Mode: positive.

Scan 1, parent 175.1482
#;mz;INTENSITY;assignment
1;91.0547;10;C7H7+
2;95.0860;9;C7H11+
3;105.0703;17;C8H9+
4;107.0858;8;C8H11+
5;119.0857;60;C9H11+
6;121.0650;8;
7;131.0854;10;C10H11+
8;133.1012;58;
9;149.0597;8;
10;175.1481;100;C13H19+ (precursor)
-> Ion formula C13H19+; adduct and structure open. Retention 165 s.

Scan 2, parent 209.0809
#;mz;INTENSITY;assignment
1;109.1014;56;C8H13+
2;121.0649;32;C8H9O+
3;133.1012;24;
4;135.1168;51;
5;145.0283;36;C9H5O2+
6;149.0597;50;C9H9O2+
7;167.0702;20;C9H11O3+
8;177.0545;100;C10H9O3+
9;191.0701;52;C11H11O3+
10;209.0807;76;C11H13O4+ (precursor)
-> Ion formula C11H13O4+; adduct and structure open. Retention 166 s.

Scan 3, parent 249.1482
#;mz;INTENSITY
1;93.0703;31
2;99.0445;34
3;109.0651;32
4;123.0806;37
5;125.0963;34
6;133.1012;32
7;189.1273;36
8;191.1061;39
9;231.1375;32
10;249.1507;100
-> Unknown. Retention 167 s.

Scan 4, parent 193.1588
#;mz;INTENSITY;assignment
1;105.0703;67;C8H9+
2;107.0859;56;C8H11+
3;109.1015;54;C8H13+
4;119.0858;56;C9H11+
5;133.0649;52;
6;133.1013;74;
7;135.0805;52;
8;135.1169;100;C10H15+
9;161.0597;79;
10;193.1587;77;C13H21O+ (precursor)
-> C13H21O+; most likely C13H20O as [M+H]+. No structure assigned. Retention 168 s.

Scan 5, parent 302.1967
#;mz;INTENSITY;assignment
1;97.0652;17;C6H9O+
2;99.0445;14;C5H7O2+
3;163.1116;14;C11H15O+
4;167.1066;24;C10H15O2+
5;191.1065;14;C12H15O2+
6;209.1171;98;C12H17O3+
7;210.1206;14;
8;249.1483;56;C15H21O3+
9;267.1590;100;C15H23O4+
10;268.1623;21;
-> C15H28NO5+; most likely C15H24O5 as [M+NH4]+. No structure assigned. Retention 168 s.

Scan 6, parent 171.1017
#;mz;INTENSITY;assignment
1;79.0548;18;C6H7+
2;81.0705;17;C6H9+
3;83.0497;6;C5H7O+
4;83.0861;53;C6H11+
5;84.0894;4;
6;93.0704;5;C7H9+
7;97.1016;100;C7H13+
8;98.1049;10;
9;107.0858;24;C8H11+
10;125.0962;31;
-> Ion formula C9H15O3+; adduct and structure open. Retention 169 s.

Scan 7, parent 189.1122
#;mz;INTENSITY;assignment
1;81.0704;10;C6H9+
2;83.0861;29;C6H11+
3;97.1016;97;C7H13+
4;98.1049;8;
5;107.0859;26;C8H11+
6;125.0962;100;
7;126.0995;10;
8;133.1012;23;
9;135.0805;9;
10;189.1119;42;C9H17O4+ (precursor)
-> C9H17O4+; most likely C9H16O4 as [M+H]+. No structure assigned. Likely class: Fatty Acyls. Retention 169 s.
Structure candidates for C9H16O4 [M+H]+, most likely first: Azelaic acid, O=C(O)CCCCCCCC(=O)O 0.49; 3-ethylheptanedioic acid, CCC(CCCC(=O)O)CC(=O)O 0.03; 3,4-dimethylheptanedioic acid, CC(CCC(=O)O)C(C)CC(=O)O 0.03; none of these 0.45

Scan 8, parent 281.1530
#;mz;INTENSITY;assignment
1;99.0444;9;C5H7O2+
2;107.0494;100;C7H7O+
3;108.0527;8;
4;121.0649;7;C8H9O+
5;133.0648;57;C9H9O+
6;134.0681;6;
7;147.0803;34;C10H11O+
8;161.0960;15;C11H13O+
9;187.1116;35;C13H15O+
10;281.1537;8;C19H21O2+ (precursor)
-> Ion formula C19H21O2+; adduct and structure open. Retention 170 s.

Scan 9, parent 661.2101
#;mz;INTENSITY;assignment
1;149.0597;6;C9H9O2+
2;151.0390;15;C8H7O3+
3;155.0703;5;C8H11O3+
4;177.0546;33;C10H9O3+
5;181.0495;100;C9H9O4+
6;182.0528;11;
7;199.0599;6;C9H11O5+
8;273.1120;6;C16H17O4+
9;301.1067;8;C17H17O5+
10;325.0915;5;C15H17O8+
-> Ion formula C32H37O15+; adduct and structure open. Retention 172 s.

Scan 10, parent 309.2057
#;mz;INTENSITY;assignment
1;85.0653;61;C5H9O+
2;99.0445;92;C5H7O2+
3;107.0859;66;C8H11+
4;109.0651;64;C7H9O+
5;121.1013;65;
6;123.0806;100;
7;125.0599;61;C7H9O2+
8;125.0962;83;
9;209.1172;84;C12H17O3+
10;211.0753;59;
-> Ion formula C18H29O4+; adduct and structure open. Retention 173 s.

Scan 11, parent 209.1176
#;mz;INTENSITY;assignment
1;93.0704;47;C7H9+
2;99.0445;100;C5H7O2+
3;107.0859;43;C8H11+
4;109.0651;47;C7H9O+
5;121.1013;42;
6;133.1012;42;
7;145.1012;44;C11H13+
8;149.0597;49;C9H9O2+
9;151.0753;49;C9H11O2+
10;163.1117;46;C11H15O+
-> Ion formula C12H17O3+; adduct and structure open. Retention 173 s.

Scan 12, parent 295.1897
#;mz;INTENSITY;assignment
1;99.0445;17;C5H7O2+
2;99.0808;16;C6H11O+
3;107.0495;48;C7H7O+
4;109.0651;11;C7H9O+
5;125.0961;12;
6;133.0648;100;C9H9O+
7;211.0754;14;
8;223.0754;12;
9;237.0908;32;
10;279.1371;31;
-> C17H27O4+; most likely C17H26O4 as [M+H]+. No structure assigned. Retention 173 s.

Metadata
Listed for the study as a whole: Homo sapiens, environmental samples
Mass spectrometer: Orbitrap (Q-Exactive)
Study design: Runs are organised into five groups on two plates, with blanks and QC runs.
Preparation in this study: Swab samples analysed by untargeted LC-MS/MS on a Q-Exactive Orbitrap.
Run details: material: swab
MassIVE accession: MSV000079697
